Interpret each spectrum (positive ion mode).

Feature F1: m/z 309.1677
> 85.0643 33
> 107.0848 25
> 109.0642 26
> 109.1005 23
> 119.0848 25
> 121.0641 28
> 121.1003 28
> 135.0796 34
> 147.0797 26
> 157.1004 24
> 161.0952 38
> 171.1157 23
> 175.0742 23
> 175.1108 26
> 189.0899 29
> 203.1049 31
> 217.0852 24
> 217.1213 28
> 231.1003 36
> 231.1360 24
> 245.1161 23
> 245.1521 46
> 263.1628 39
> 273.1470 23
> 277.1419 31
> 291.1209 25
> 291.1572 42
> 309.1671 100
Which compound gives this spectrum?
The ion is C17H25O5+. RT = 384 s.
Assigned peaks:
  85.0643 C5H9O+
  107.0848 C8H11+
  109.0642 C7H9O+
  109.1005 C8H13+
  119.0848 C9H11+
  121.0641 C8H9O+
  121.1003 C9H13+
  135.0796 C9H11O+
  147.0797 C10H11O+
  157.1004 C12H13+
  161.0952 C11H13O+
  171.1157 C13H15+
  175.0742 C11H11O2+
  175.1108 C12H15O+
  189.0899 C12H13O2+
  203.1049 C13H15O2+
  217.1213 C14H17O2+ (C3H8O3 lost)
  231.1003 C14H15O3+ (C3H10O2 lost)
  231.1360 C15H19O2+ (C2H6O3 lost)
  245.1161 C15H17O3+ (C2H8O2 lost)
  245.1521 C16H21O2+ (CH2O2 + H2O lost)
  263.1628 C16H23O3+ (CH2O2 lost)
  273.1470 C17H21O3+ (2 H2O lost)
  277.1419 C16H21O4+ (CH4O lost)
  291.1572 C17H23O4+ (H2O lost)
  309.1671 precursor

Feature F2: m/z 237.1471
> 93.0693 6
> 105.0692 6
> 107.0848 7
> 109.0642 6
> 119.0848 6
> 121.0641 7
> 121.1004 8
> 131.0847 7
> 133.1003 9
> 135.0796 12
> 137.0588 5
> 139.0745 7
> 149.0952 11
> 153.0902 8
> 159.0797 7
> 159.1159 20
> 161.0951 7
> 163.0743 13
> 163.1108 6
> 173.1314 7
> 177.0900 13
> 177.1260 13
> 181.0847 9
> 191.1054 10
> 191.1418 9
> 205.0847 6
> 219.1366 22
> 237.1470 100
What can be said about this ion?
Ion C14H21O3+, likely [M+H]+ of C14H20O3; structure open. RT = 384 s.
Assigned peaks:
  93.0693 C7H9+
  105.0692 C8H9+
  107.0848 C8H11+
  109.0642 C7H9O+
  119.0848 C9H11+
  121.0641 C8H9O+
  121.1004 C9H13+
  131.0847 C10H11+
  133.1003 C10H13+
  135.0796 C9H11O+
  137.0588 C8H9O2+
  139.0745 C8H11O2+ (C6H10O lost)
  149.0952 C10H13O+ (C4H8O2 lost)
  153.0902 C9H13O2+ (C5H8O lost)
  159.0797 C11H11O+ (C3H10O2 lost)
  159.1159 C12H15+ (C2H6O3 lost)
  161.0951 C11H13O+ (C3H8O2 lost)
  163.0743 C10H11O2+ (C4H10O lost)
  163.1108 C11H15O+ (C3H6O2 lost)
  173.1314 C13H17+ (CH2O2 + H2O lost)
  177.0900 C11H13O2+ (C3H8O lost)
  177.1260 C12H17O+ (C2H4O2 lost)
  181.0847 C10H13O3+ (C4H8 lost)
  191.1054 C12H15O2+ (C2H6O lost)
  191.1418 C13H19O+ (CH2O2 lost)
  219.1366 C14H19O2+ (H2O lost)
  237.1470 precursor

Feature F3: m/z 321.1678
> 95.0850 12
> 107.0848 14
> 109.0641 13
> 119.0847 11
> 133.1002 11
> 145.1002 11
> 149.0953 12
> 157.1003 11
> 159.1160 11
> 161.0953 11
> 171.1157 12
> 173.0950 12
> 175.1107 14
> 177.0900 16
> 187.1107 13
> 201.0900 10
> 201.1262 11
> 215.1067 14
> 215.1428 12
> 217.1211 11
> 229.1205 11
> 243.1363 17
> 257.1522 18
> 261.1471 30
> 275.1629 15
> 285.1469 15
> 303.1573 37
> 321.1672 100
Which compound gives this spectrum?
The ion is C18H25O5+. RT = 386 s.
Assigned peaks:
  95.0850 C7H11+
  107.0848 C8H11+
  109.0641 C7H9O+
  119.0847 C9H11+
  133.1002 C10H13+
  145.1002 C11H13+
  149.0953 C10H13O+
  157.1003 C12H13+
  159.1160 C12H15+
  161.0953 C11H13O+
  171.1157 C13H15+
  173.0950 C12H13O+
  175.1107 C12H15O+
  177.0900 C11H13O2+
  187.1107 C13H15O+
  201.0900 C13H13O2+
  201.1262 C14H17O+
  217.1211 C14H17O2+
  229.1205 C15H17O2+ (C3H8O3 lost)
  243.1363 C16H19O2+ (C2H6O3 lost)
  257.1522 C17H21O2+ (CH2O2 + H2O lost)
  261.1471 C16H21O3+ (C2H4O2 lost)
  275.1629 C17H23O3+ (CH2O2 lost)
  285.1469 C18H21O3+ (2 H2O lost)
  303.1573 C18H23O4+ (H2O lost)
  321.1672 precursor

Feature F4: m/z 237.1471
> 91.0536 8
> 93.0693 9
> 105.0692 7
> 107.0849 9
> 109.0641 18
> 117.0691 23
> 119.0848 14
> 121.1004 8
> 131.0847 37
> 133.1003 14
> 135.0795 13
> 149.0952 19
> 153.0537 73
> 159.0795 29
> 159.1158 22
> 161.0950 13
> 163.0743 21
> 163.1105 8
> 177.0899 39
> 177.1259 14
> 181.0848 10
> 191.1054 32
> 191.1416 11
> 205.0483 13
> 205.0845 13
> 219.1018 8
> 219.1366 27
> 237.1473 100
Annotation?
The ion is C14H21O3+. RT = 390 s.
Assigned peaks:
  91.0536 C7H7+
  93.0693 C7H9+
  105.0692 C8H9+
  107.0849 C8H11+
  109.0641 C7H9O+
  117.0691 C9H9+
  119.0848 C9H11+
  121.1004 C9H13+
  131.0847 C10H11+
  133.1003 C10H13+
  135.0795 C9H11O+
  149.0952 C10H13O+ (C4H8O2 lost)
  153.0537 C8H9O3+ (C6H12 lost)
  159.0795 C11H11O+ (C3H10O2 lost)
  159.1158 C12H15+ (C2H6O3 lost)
  161.0950 C11H13O+ (C3H8O2 lost)
  163.0743 C10H11O2+ (C4H10O lost)
  163.1105 C11H15O+ (C3H6O2 lost)
  177.0899 C11H13O2+ (C3H8O lost)
  177.1259 C12H17O+ (C2H4O2 lost)
  181.0848 C10H13O3+ (C4H8 lost)
  191.1054 C12H15O2+ (C2H6O lost)
  191.1416 C13H19O+ (CH2O2 lost)
  219.1366 C14H19O2+ (H2O lost)
  237.1473 precursor

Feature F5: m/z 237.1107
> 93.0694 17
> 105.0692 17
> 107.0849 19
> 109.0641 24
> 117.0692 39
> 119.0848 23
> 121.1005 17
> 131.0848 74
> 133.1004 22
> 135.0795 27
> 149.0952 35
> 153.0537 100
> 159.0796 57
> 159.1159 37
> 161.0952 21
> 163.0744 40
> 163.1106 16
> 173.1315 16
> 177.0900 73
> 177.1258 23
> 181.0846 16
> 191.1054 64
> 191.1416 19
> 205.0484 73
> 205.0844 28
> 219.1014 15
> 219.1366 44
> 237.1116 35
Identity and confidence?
The ion is C13H17O4+. RT = 391 s.
Assigned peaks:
  93.0694 C7H9+
  105.0692 C8H9+
  107.0849 C8H11+
  109.0641 C7H9O+
  117.0692 C9H9+
  119.0848 C9H11+
  121.1005 C9H13+
  131.0848 C10H11+
  133.1004 C10H13+
  135.0795 C9H11O+
  149.0952 C10H13O+ (C3H4O3 lost)
  153.0537 C8H9O3+ (C5H8O lost)
  159.0796 C11H11O+ (C2H6O3 lost)
  159.1159 C12H15+ (CH2O4 lost)
  161.0952 C11H13O+ (C2H4O3 lost)
  163.0744 C10H11O2+ (C3H6O2 lost)
  163.1106 C11H15O+ (C2H2O3 lost)
  177.0900 C11H13O2+ (C2H4O2 lost)
  181.0846 C10H13O3+ (C3H4O lost)
  191.1054 C12H15O2+ (CH2O2 lost)
  205.0844 C12H13O3+ (CH4O lost)
  237.1116 precursor

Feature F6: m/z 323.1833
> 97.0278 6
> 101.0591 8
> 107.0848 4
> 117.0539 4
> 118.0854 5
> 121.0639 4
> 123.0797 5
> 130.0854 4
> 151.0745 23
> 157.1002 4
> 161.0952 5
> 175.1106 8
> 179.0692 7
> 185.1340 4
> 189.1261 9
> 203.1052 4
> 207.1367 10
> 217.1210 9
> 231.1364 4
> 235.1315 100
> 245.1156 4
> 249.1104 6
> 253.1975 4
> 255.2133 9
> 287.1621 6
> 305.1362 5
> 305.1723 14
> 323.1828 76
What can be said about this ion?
The ion is C18H27O5+. RT = 391 s.
Assigned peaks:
  97.0278 C5H5O2+
  101.0591 C5H9O2+
  121.0639 C8H9O+
  123.0797 C8H11O+
  151.0745 C9H11O2+
  161.0952 C11H13O+
  175.1106 C12H15O+
  179.0692 C10H11O3+
  189.1261 C13H17O+
  207.1367 C13H19O2+
  217.1210 C14H17O2+
  235.1315 C14H19O3+ (C4H8O2 lost)
  245.1156 C15H17O3+ (C3H10O2 lost)
  249.1104 C14H17O4+ (C4H10O lost)
  287.1621 C18H23O3+ (2 H2O lost)
  305.1723 C18H25O4+ (H2O lost)
  323.1828 precursor

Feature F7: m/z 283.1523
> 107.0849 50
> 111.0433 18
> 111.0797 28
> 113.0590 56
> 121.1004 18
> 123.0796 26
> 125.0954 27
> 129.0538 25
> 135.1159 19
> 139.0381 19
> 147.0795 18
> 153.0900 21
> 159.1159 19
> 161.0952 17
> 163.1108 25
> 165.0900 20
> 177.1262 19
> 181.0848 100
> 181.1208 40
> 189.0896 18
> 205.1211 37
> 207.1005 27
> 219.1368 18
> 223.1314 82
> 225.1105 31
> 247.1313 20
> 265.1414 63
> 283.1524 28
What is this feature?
The ion is C15H23O5+. RT = 392 s.
Assigned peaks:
  107.0849 C8H11+
  111.0433 C6H7O2+
  111.0797 C7H11O+
  113.0590 C6H9O2+
  121.1004 C9H13+
  123.0796 C8H11O+
  125.0954 C8H13O+
  129.0538 C6H9O3+
  135.1159 C10H15+
  139.0381 C7H7O3+
  147.0795 C10H11O+
  153.0900 C9H13O2+
  159.1159 C12H15+
  161.0952 C11H13O+
  163.1108 C11H15O+
  165.0900 C10H13O2+
  177.1262 C12H17O+
  181.0848 C10H13O3+
  181.1208 C11H17O2+
  189.0896 C12H13O2+ (C3H10O3 lost)
  205.1211 C13H17O2+ (C2H6O3 lost)
  207.1005 C12H15O3+ (C3H8O2 lost)
  219.1368 C14H19O2+ (CH2O2 + H2O lost)
  223.1314 C13H19O3+ (C2H4O2 lost)
  225.1105 C12H17O4+ (C3H6O lost)
  247.1313 C15H19O3+ (2 H2O lost)
  265.1414 C15H21O4+ (H2O lost)
  283.1524 precursor

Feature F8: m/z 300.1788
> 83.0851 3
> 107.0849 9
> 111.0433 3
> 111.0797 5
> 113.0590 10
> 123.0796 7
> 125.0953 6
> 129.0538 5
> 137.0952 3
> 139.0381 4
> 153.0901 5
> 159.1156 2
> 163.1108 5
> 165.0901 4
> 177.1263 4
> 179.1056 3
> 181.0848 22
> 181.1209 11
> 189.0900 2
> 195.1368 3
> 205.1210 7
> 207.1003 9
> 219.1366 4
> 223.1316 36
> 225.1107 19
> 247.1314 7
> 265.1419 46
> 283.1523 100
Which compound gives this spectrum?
Ion C15H26NO5+, likely [M+NH4]+ of C15H22O5; structure open. RT = 393 s.
Assigned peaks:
  107.0849 C8H11+
  111.0797 C7H11O+
  113.0590 C6H9O2+
  123.0796 C8H11O+
  125.0953 C8H13O+
  129.0538 C6H9O3+
  153.0901 C9H13O2+
  163.1108 C11H15O+
  165.0901 C10H13O2+
  177.1263 C12H17O+
  181.0848 C10H13O3+
  181.1209 C11H17O2+
  205.1210 C13H17O2+ (C2H9NO3 lost)
  207.1003 C12H15O3+ (C3H11NO2 lost)
  223.1316 C13H19O3+ (C2H7NO2 lost)
  225.1107 C12H17O4+ (C3H9NO lost)
  247.1314 C15H19O3+ (2 H2O + NH3 lost)
  265.1419 C15H21O4+ (H2O + NH3 lost)
  283.1523 C15H23O5+ (NH3 lost)

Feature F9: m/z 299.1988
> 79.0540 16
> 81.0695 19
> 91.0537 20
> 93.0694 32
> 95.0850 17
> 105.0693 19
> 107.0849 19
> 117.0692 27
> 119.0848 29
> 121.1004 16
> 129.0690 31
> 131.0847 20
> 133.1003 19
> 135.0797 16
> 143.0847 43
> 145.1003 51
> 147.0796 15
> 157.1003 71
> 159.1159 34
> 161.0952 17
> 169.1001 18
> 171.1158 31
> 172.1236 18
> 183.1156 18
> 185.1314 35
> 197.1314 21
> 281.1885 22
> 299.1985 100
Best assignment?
The ion is C20H27O2+. RT = 395 s.
Assigned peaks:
  79.0540 C6H7+
  81.0695 C6H9+
  91.0537 C7H7+
  93.0694 C7H9+
  95.0850 C7H11+
  105.0693 C8H9+
  107.0849 C8H11+
  117.0692 C9H9+
  119.0848 C9H11+
  121.1004 C9H13+
  129.0690 C10H9+
  131.0847 C10H11+
  133.1003 C10H13+
  135.0797 C9H11O+
  143.0847 C11H11+
  145.1003 C11H13+
  147.0796 C10H11O+
  157.1003 C12H13+
  159.1159 C12H15+
  161.0952 C11H13O+
  169.1001 C13H13+
  171.1158 C13H15+
  172.1236 C13H16+•
  183.1156 C14H15+
  185.1314 C14H17+
  197.1314 C15H17+
  281.1885 C20H25O+ (H2O lost)
  299.1985 precursor

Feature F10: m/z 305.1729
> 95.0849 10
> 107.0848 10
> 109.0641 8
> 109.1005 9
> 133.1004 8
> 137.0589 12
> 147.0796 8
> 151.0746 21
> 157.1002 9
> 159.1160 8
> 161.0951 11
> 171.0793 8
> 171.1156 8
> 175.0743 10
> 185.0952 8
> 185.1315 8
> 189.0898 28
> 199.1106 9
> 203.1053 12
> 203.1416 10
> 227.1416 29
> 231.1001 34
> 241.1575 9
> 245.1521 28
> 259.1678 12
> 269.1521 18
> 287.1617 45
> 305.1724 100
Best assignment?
The ion is C18H25O4+. RT = 396 s.
Assigned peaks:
  95.0849 C7H11+
  107.0848 C8H11+
  109.0641 C7H9O+
  109.1005 C8H13+
  133.1004 C10H13+
  137.0589 C8H9O2+
  147.0796 C10H11O+
  151.0746 C9H11O2+
  157.1002 C12H13+
  159.1160 C12H15+
  161.0951 C11H13O+
  171.0793 C12H11O+
  171.1156 C13H15+
  175.0743 C11H11O2+
  185.0952 C13H13O+
  185.1315 C14H17+
  189.0898 C12H13O2+
  199.1106 C14H15O+
  203.1053 C13H15O2+
  203.1416 C14H19O+
  227.1416 C16H19O+ (C2H6O3 lost)
  231.1001 C14H15O3+ (C4H10O lost)
  241.1575 C17H21O+ (CH2O2 + H2O lost)
  245.1521 C16H21O2+ (C2H4O2 lost)
  259.1678 C17H23O2+ (CH2O2 lost)
  269.1521 C18H21O2+ (2 H2O lost)
  287.1617 C18H23O3+ (H2O lost)
  305.1724 precursor

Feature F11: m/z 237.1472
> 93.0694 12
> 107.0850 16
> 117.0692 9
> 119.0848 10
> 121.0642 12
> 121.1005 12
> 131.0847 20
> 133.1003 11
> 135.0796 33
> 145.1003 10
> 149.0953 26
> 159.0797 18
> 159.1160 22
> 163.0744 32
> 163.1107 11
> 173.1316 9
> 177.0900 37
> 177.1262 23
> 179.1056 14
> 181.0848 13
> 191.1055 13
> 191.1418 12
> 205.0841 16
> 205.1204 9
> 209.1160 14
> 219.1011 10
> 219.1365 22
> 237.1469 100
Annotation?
The ion is C14H21O3+. RT = 400 s.
Assigned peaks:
  93.0694 C7H9+
  107.0850 C8H11+
  117.0692 C9H9+
  119.0848 C9H11+
  121.0642 C8H9O+
  121.1005 C9H13+
  131.0847 C10H11+
  133.1003 C10H13+
  135.0796 C9H11O+
  145.1003 C11H13+ (C3H8O3 lost)
  149.0953 C10H13O+ (C4H8O2 lost)
  159.0797 C11H11O+ (C3H10O2 lost)
  159.1160 C12H15+ (C2H6O3 lost)
  163.0744 C10H11O2+ (C4H10O lost)
  163.1107 C11H15O+ (C3H6O2 lost)
  173.1316 C13H17+ (CH2O2 + H2O lost)
  177.0900 C11H13O2+ (C3H8O lost)
  177.1262 C12H17O+ (C2H4O2 lost)
  179.1056 C11H15O2+ (C3H6O lost)
  181.0848 C10H13O3+ (C4H8 lost)
  191.1055 C12H15O2+ (C2H6O lost)
  191.1418 C13H19O+ (CH2O2 lost)
  205.1204 C13H17O2+ (CH4O lost)
  209.1160 C12H17O3+ (C2H4 lost)
  219.1365 C14H19O2+ (H2O lost)
  237.1469 precursor

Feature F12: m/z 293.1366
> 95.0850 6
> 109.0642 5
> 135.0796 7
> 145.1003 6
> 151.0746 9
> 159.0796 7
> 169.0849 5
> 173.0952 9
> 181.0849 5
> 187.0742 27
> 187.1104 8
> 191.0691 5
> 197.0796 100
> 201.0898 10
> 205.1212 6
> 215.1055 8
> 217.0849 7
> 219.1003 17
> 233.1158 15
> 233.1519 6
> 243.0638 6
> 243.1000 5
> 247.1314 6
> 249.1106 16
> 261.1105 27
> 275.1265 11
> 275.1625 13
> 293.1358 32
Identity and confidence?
The ion is C16H21O5+. RT = 400 s.
Structure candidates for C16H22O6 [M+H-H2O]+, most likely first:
  COc1c(O)c(C)c(CC=C(C)CCC(=O)O)c(O)c1OC, p=0.28
  COc1c(O)c(C)c2c(c1OC)OC(C)(CCC(=O)O)CC2, p=0.10
  none of these, p=0.62
Assigned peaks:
  95.0850 C7H11+
  109.0642 C7H9O+
  135.0796 C9H11O+
  145.1003 C11H13+
  151.0746 C9H11O2+
  159.0796 C11H11O+
  169.0849 C9H13O3+
  173.0952 C12H13O+
  181.0849 C10H13O3+
  187.0742 C12H11O2+
  187.1104 C13H15O+
  191.0691 C11H11O3+
  197.0796 C10H13O4+ (C6H8O lost)
  201.0898 C13H13O2+ (C3H8O3 lost)
  205.1212 C13H17O2+ (C3H4O3 lost)
  215.1055 C14H15O2+ (C2H6O3 lost)
  217.0849 C13H13O3+ (C3H8O2 lost)
  219.1003 C13H15O3+ (C3H6O2 lost)
  233.1158 C14H17O3+ (C2H4O2 lost)
  243.1000 C15H15O3+ (CH6O2 lost)
  247.1314 C15H19O3+ (CH2O2 lost)
  249.1106 C14H17O4+ (C2H4O lost)
  261.1105 C15H17O4+ (CH4O lost)
  275.1265 C16H19O4+ (H2O lost)
  293.1358 precursor

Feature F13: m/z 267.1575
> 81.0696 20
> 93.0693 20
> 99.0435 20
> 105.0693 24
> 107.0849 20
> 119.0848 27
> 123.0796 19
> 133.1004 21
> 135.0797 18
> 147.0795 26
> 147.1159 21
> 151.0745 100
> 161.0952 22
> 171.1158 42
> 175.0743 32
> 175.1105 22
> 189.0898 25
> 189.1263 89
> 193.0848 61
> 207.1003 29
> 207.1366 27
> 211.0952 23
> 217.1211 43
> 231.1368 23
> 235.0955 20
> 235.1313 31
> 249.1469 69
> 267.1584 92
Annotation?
The ion is C15H23O4+. RT = 401 s.
Assigned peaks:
  81.0696 C6H9+
  93.0693 C7H9+
  99.0435 C5H7O2+
  105.0693 C8H9+
  107.0849 C8H11+
  119.0848 C9H11+
  123.0796 C8H11O+
  133.1004 C10H13+
  135.0797 C9H11O+
  147.0795 C10H11O+
  147.1159 C11H15+
  151.0745 C9H11O2+
  161.0952 C11H13O+
  171.1158 C13H15+ (C2H8O4 lost)
  175.1105 C12H15O+ (C3H8O3 lost)
  189.0898 C12H13O2+ (C3H10O2 lost)
  189.1263 C13H17O+ (C2H6O3 lost)
  193.0848 C11H13O3+ (C4H10O lost)
  207.1003 C12H15O3+ (C3H8O lost)
  207.1366 C13H19O2+ (C2H4O2 lost)
  211.0952 C11H15O4+ (C4H8 lost)
  217.1211 C14H17O2+ (CH6O2 lost)
  231.1368 C15H19O2+ (2 H2O lost)
  235.1313 C14H19O3+ (CH4O lost)
  249.1469 C15H21O3+ (H2O lost)
  267.1584 precursor

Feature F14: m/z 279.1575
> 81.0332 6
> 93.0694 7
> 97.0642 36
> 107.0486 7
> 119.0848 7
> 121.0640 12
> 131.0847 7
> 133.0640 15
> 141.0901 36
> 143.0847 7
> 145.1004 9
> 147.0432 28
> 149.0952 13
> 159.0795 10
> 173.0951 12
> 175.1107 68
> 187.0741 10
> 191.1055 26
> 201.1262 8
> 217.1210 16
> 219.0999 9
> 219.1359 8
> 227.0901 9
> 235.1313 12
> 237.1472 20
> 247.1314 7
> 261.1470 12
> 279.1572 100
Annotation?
The ion is C16H23O4+. RT = 404 s.
Assigned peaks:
  81.0332 C5H5O+
  93.0694 C7H9+
  97.0642 C6H9O+
  107.0486 C7H7O+
  119.0848 C9H11+
  121.0640 C8H9O+
  131.0847 C10H11+
  133.0640 C9H9O+
  141.0901 C8H13O2+
  143.0847 C11H11+
  145.1004 C11H13+
  147.0432 C9H7O2+
  149.0952 C10H13O+
  159.0795 C11H11O+
  173.0951 C12H13O+
  175.1107 C12H15O+
  191.1055 C12H15O2+ (C4H8O2 lost)
  201.1262 C14H17O+ (C2H6O3 lost)
  217.1210 C14H17O2+ (C2H6O2 lost)
  219.0999 C13H15O3+ (C3H8O lost)
  219.1359 C14H19O2+ (C2H4O2 lost)
  235.1313 C14H19O3+ (C2H4O lost)
  237.1472 C14H21O3+ (C2H2O lost)
  247.1314 C15H19O3+ (CH4O lost)
  261.1470 C16H21O3+ (H2O lost)
  279.1572 precursor

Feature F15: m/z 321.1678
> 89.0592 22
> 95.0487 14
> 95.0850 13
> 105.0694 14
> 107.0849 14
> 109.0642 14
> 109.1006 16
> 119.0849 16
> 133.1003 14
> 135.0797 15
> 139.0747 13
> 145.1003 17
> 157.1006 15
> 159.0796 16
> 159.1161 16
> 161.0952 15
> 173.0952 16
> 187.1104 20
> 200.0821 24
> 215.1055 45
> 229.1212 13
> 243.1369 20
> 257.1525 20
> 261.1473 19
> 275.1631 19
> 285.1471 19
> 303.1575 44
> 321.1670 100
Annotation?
Ion C18H25O5+, likely [M+H]+ of C18H24O5; structure open. RT = 404 s.
Assigned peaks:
  95.0487 C6H7O+
  95.0850 C7H11+
  105.0694 C8H9+
  107.0849 C8H11+
  109.0642 C7H9O+
  109.1006 C8H13+
  119.0849 C9H11+
  133.1003 C10H13+
  135.0797 C9H11O+
  139.0747 C8H11O2+
  145.1003 C11H13+
  157.1006 C12H13+
  159.0796 C11H11O+
  159.1161 C12H15+
  161.0952 C11H13O+
  173.0952 C12H13O+
  187.1104 C13H15O+
  200.0821 C13H12O2+•
  215.1055 C14H15O2+
  229.1212 C15H17O2+ (C3H8O3 lost)
  243.1369 C16H19O2+ (C2H6O3 lost)
  257.1525 C17H21O2+ (CH2O2 + H2O lost)
  261.1473 C16H21O3+ (C2H4O2 lost)
  275.1631 C17H23O3+ (CH2O2 lost)
  285.1471 C18H21O3+ (2 H2O lost)
  303.1575 C18H23O4+ (H2O lost)
  321.1670 precursor

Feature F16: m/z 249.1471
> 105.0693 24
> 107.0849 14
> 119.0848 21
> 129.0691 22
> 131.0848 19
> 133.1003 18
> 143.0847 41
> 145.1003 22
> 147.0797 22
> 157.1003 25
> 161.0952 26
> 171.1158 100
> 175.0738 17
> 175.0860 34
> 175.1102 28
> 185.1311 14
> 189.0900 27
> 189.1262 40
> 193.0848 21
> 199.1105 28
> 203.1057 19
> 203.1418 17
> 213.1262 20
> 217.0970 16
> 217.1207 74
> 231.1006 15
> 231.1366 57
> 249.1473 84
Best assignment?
The ion is C15H21O3+. RT = 404 s.
Assigned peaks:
  105.0693 C8H9+
  107.0849 C8H11+
  119.0848 C9H11+
  129.0691 C10H9+
  131.0848 C10H11+
  133.1003 C10H13+
  143.0847 C11H11+
  145.1003 C11H13+
  147.0797 C10H11O+
  157.1003 C12H13+ (C3H8O3 lost)
  161.0952 C11H13O+ (C4H8O2 lost)
  171.1158 C13H15+ (C2H6O3 lost)
  175.0738 C11H11O2+ (C4H10O lost)
  175.1102 C12H15O+ (C3H6O2 lost)
  185.1311 C14H17+ (CH2O2 + H2O lost)
  189.0900 C12H13O2+ (C3H8O lost)
  189.1262 C13H17O+ (C2H4O2 lost)
  193.0848 C11H13O3+ (C4H8 lost)
  199.1105 C14H15O+ (CH6O2 lost)
  203.1057 C13H15O2+ (C2H6O lost)
  203.1418 C14H19O+ (CH2O2 lost)
  213.1262 C15H17O+ (2 H2O lost)
  217.1207 C14H17O2+ (CH4O lost)
  231.1366 C15H19O2+ (H2O lost)
  249.1473 precursor

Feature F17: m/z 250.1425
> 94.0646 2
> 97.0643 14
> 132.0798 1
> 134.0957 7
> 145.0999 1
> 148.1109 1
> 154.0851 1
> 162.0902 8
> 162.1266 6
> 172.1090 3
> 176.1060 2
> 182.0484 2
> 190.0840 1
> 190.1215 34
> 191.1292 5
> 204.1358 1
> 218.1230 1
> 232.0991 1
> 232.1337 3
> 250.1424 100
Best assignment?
The ion is C14H20NO3+. RT = 405 s.
Assigned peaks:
  94.0646 C6H8N+
  97.0643 C6H9O+
  134.0957 C9H12N+
  162.0902 C10H12NO+ (C4H8O2 lost)
  162.1266 C11H16N+ (C3H4O3 lost)
  176.1060 C11H14NO+ (C3H6O2 lost)
  190.1215 C12H16NO+ (C2H4O2 lost)
  191.1292 C12H17NO+•
  250.1424 precursor

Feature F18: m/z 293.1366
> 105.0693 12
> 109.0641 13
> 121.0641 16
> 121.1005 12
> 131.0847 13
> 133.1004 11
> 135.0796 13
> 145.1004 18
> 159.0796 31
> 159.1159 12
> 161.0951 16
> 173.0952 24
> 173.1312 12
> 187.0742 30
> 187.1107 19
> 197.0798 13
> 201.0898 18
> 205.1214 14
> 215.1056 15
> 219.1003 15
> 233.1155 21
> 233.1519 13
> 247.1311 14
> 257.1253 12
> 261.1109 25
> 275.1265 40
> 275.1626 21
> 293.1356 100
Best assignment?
The ion is C16H21O5+. RT = 407 s.
Assigned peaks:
  105.0693 C8H9+
  109.0641 C7H9O+
  121.0641 C8H9O+
  121.1005 C9H13+
  131.0847 C10H11+
  133.1004 C10H13+
  135.0796 C9H11O+
  145.1004 C11H13+
  159.0796 C11H11O+
  159.1159 C12H15+
  161.0951 C11H13O+
  173.0952 C12H13O+
  173.1312 C13H17+
  187.0742 C12H11O2+
  187.1107 C13H15O+
  197.0798 C10H13O4+ (C6H8O lost)
  201.0898 C13H13O2+ (C3H8O3 lost)
  205.1214 C13H17O2+ (C3H4O3 lost)
  215.1056 C14H15O2+ (C2H6O3 lost)
  219.1003 C13H15O3+ (C3H6O2 lost)
  233.1155 C14H17O3+ (C2H4O2 lost)
  247.1311 C15H19O3+ (CH2O2 lost)
  261.1109 C15H17O4+ (CH4O lost)
  275.1265 C16H19O4+ (H2O lost)
  293.1356 precursor

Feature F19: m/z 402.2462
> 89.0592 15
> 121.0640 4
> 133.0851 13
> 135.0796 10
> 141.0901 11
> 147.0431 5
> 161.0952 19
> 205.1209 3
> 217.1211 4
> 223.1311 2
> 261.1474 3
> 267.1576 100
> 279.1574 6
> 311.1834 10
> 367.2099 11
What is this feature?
Ion C20H36NO7+, likely [M+NH4]+ of C20H32O7; structure open. RT = 408 s.
Assigned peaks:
  89.0592 C4H9O2+
  133.0851 C6H13O3+
  135.0796 C9H11O+
  141.0901 C8H13O2+
  147.0431 C9H7O2+
  161.0952 C11H13O+
  267.1576 C15H23O4+
  311.1834 C17H27O5+ (C3H9NO2 lost)
  367.2099 C20H31O6+ (H2O + NH3 lost)

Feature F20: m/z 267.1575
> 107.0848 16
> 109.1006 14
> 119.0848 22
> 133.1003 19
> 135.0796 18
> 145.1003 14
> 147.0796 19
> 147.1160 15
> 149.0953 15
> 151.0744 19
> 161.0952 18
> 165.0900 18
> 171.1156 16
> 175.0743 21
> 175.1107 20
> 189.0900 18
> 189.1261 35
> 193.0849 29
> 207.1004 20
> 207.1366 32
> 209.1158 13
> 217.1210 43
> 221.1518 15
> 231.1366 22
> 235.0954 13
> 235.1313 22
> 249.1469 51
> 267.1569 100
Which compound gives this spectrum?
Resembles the [M+H]+ spectrum of parthenolide (C=C1C(=O)OC2C1CCC(C)=CCCC1(C)OC21, m/z 249.1485); the precursor differs by +H2O. Ion formula C15H23O4+. The link is tentative. May be an in-source fragment of F19. RT = 409 s.
Assigned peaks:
  107.0848 C8H11+
  109.1006 C8H13+
  119.0848 C9H11+
  133.1003 C10H13+
  135.0796 C9H11O+
  145.1003 C11H13+
  147.0796 C10H11O+
  147.1160 C11H15+
  149.0953 C10H13O+
  151.0744 C9H11O2+
  161.0952 C11H13O+
  165.0900 C10H13O2+
  171.1156 C13H15+ (C2H8O4 lost)
  175.1107 C12H15O+ (C3H8O3 lost)
  189.0900 C12H13O2+ (C3H10O2 lost)
  189.1261 C13H17O+ (C2H6O3 lost)
  193.0849 C11H13O3+ (C4H10O lost)
  207.1004 C12H15O3+ (C3H8O lost)
  207.1366 C13H19O2+ (C2H4O2 lost)
  209.1158 C12H17O3+ (C3H6O lost)
  221.1518 C14H21O2+ (CH2O2 lost)
  231.1366 C15H19O2+ (2 H2O lost)
  249.1469 C15H21O3+ (H2O lost)
  267.1569 precursor

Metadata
Source given for the study: environmental samples
Mass spectrometer: Q Exactive
Preparation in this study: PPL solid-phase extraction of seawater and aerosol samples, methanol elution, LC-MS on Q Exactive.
Sample metadata: time: bloom 3; material: seawater dissolved organic matter; extract: PPL solid-phase extraction, methanol elution
Project: IIN - MART2018 Sea Spray Aerosol
MassIVE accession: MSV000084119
